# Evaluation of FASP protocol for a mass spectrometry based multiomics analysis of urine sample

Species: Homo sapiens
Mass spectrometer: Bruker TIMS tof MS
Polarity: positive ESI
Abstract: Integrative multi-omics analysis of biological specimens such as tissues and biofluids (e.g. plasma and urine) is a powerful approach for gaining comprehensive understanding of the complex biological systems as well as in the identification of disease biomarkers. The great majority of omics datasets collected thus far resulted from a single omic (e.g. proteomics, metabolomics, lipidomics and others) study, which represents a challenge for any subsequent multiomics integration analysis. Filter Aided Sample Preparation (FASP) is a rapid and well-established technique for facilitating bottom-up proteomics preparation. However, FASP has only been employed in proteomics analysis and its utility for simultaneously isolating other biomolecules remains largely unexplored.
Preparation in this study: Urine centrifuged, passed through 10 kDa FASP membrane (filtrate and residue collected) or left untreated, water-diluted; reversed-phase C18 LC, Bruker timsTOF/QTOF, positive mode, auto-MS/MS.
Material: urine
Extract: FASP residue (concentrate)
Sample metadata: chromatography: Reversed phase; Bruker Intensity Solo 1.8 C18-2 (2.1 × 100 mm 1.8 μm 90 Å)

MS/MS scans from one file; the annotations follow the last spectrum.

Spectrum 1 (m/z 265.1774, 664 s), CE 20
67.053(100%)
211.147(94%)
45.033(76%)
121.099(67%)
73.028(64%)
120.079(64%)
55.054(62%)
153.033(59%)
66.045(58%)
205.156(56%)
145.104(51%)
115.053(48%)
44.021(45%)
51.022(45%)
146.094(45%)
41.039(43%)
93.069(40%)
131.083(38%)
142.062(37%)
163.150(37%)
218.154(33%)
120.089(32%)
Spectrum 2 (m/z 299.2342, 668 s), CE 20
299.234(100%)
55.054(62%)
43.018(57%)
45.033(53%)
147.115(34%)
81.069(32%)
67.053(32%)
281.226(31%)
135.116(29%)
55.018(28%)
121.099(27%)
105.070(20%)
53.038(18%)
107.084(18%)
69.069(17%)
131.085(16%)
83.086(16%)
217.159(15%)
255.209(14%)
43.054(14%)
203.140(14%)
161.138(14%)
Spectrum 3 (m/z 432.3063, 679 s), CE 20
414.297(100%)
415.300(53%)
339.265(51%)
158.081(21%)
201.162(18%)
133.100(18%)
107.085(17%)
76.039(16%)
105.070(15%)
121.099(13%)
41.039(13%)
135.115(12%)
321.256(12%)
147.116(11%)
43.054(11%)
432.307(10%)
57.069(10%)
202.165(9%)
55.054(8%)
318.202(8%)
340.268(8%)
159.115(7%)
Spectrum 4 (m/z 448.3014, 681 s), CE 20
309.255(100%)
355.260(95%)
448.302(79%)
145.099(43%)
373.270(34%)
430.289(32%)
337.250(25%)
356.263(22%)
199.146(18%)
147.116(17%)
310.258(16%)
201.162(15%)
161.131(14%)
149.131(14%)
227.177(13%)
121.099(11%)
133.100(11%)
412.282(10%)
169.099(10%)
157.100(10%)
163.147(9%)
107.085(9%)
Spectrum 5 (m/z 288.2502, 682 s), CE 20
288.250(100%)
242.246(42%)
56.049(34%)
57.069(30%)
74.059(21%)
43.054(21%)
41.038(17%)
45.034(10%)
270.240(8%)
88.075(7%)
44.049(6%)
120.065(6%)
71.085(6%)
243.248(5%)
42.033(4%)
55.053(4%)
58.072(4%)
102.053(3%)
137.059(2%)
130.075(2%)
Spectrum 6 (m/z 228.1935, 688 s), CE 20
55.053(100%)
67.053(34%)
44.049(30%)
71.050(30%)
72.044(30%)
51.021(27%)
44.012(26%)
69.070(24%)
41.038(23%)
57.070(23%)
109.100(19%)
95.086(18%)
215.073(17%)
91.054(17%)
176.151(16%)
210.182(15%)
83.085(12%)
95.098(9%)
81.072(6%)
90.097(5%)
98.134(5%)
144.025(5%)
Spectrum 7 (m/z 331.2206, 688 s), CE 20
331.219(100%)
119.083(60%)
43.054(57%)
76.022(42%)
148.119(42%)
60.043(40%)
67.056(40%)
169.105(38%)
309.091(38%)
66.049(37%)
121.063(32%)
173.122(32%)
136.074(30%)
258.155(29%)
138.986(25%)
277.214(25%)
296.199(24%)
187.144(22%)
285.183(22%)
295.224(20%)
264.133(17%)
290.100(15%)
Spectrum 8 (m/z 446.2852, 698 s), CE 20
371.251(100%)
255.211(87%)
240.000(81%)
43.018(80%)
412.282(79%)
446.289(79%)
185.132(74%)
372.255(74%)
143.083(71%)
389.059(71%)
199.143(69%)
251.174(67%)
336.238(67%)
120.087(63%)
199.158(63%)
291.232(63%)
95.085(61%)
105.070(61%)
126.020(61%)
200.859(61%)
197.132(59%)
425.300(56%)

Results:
1 (265.1774): Composition C16H25O3+; not identified further.
Peaks:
- m/z 41.039 C3H5+
- m/z 45.033 C2H5O+
- m/z 51.022 C4H3+
- m/z 55.054 C4H7+
- m/z 67.053 C5H7+
- m/z 73.028 C3H5O2+
- m/z 93.069 C7H9+
- m/z 115.053 C9H7+
- m/z 205.156 C14H21O+ loss of C2H4O2
- m/z 211.147 C16H19+ loss of 3 H2O
2 (299.2342): Tentative composition C21H31O+.
Peaks:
- m/z 43.018 C2H3O+
- m/z 43.054 C3H7+
- m/z 45.033 C2H5O+
- m/z 53.038 C4H5+
- m/z 55.018 C3H3O+
- m/z 55.054 C4H7+
- m/z 67.053 C5H7+
- m/z 69.069 C5H9+
- m/z 81.069 C6H9+
- m/z 107.084 C8H11+
- m/z 131.085 C10H11+
- m/z 135.116 C10H15+
- m/z 147.115 C11H15+
- m/z 255.209 C19H27+ loss of C2H4O
- m/z 299.234 C21H31O+ (precursor)
3 (432.3063): Composition C26H42NO4+; not identified further.
Peaks:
- m/z 41.039 C3H5+
- m/z 43.054 C3H7+
- m/z 55.054 C4H7+
- m/z 57.069 C4H9+
- m/z 76.039 C2H6NO2+
- m/z 107.085 C8H11+
- m/z 133.100 C10H13+
- m/z 135.115 C10H15+
- m/z 147.116 C11H15+
- m/z 158.081 C7H12NO3+
- m/z 159.115 C12H15+
- m/z 201.162 C15H21+
- m/z 321.256 C24H33+
- m/z 339.265 C24H35O+ loss of C2H7NO3
- m/z 414.297 C26H40NO3+ loss of H2O
- m/z 432.307 C26H42NO4+ (precursor)
4 (448.3014): C26H42NO5+; most likely C26H41NO5 as [M+H]+. No structure assigned.
Structure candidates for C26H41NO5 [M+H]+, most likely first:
- CC(CCC(=O)NCC(=O)O)C1CCC2C3CCC4CC(O)CCC4(C)C3CC(=O)C12C (in silico), p=0.15
- 7-oxo-glycolithocholate, CC(CCC(=O)NCC(=O)O)C1CCC2C3C(=O)CC4CC(O)CCC4(C)C3CCC12C, p=0.03
- something else, p=0.82
Peaks:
- m/z 107.085 C8H11+
- m/z 133.100 C10H13+
- m/z 145.099 C11H13+
- m/z 147.116 C11H15+
- m/z 149.131 C11H17+
- m/z 157.100 C12H13+
- m/z 161.131 C12H17+
- m/z 163.147 C12H19+
- m/z 199.146 C15H19+
- m/z 201.162 C15H21+
- m/z 309.255 C23H33+
- m/z 337.250 C24H33O+
- m/z 355.260 C24H35O2+ loss of C2H7NO3
- m/z 373.270 C24H37O3+ loss of C2H5NO2
- m/z 412.282 C26H38NO3+ loss of 2 H2O
- m/z 448.302 C26H42NO5+ (precursor)
5 (288.2502): C16H34NO3+; most likely C16H33NO3 as [M+H]+. No structure assigned. Likely class: Carboxylic acids and derivatives.
Structure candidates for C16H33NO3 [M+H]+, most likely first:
- 2-[dodecyl(2-hydroxyethyl)amino]acetic acid, CCCCCCCCCCCCN(CCO)CC(=O)O, p=0.48
- something else, p=0.52
Peaks:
- m/z 41.038 C3H5+
- m/z 42.033 C2H4N+
- m/z 43.054 C3H7+
- m/z 44.049 C2H6N+
- m/z 45.034 C2H5O+
- m/z 55.053 C4H7+
- m/z 56.049 C3H6N+
- m/z 57.069 C4H9+
- m/z 71.085 C5H11+
- m/z 74.059 C3H8NO+
- m/z 88.075 C4H10NO+
- m/z 120.065 C4H10NO3+
- m/z 242.246 C15H32NO+ loss of CH2O2
- m/z 270.240 C16H32NO2+ loss of H2O
- m/z 288.250 C16H34NO3+ (precursor)
6 (228.1935): Composition C13H26NO2+; not identified further.
Peaks:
- m/z 41.038 C3H5+
- m/z 44.012 CH2NO+
- m/z 44.049 C2H6N+
- m/z 55.053 C4H7+
- m/z 57.070 C4H9+
- m/z 69.070 C5H9+
- m/z 72.044 C3H6NO+
- m/z 83.085 C6H11+
- m/z 91.054 C7H7+
- m/z 109.100 C8H13+
7 (331.2206): No annotation.
8 (446.2852): Unassigned.
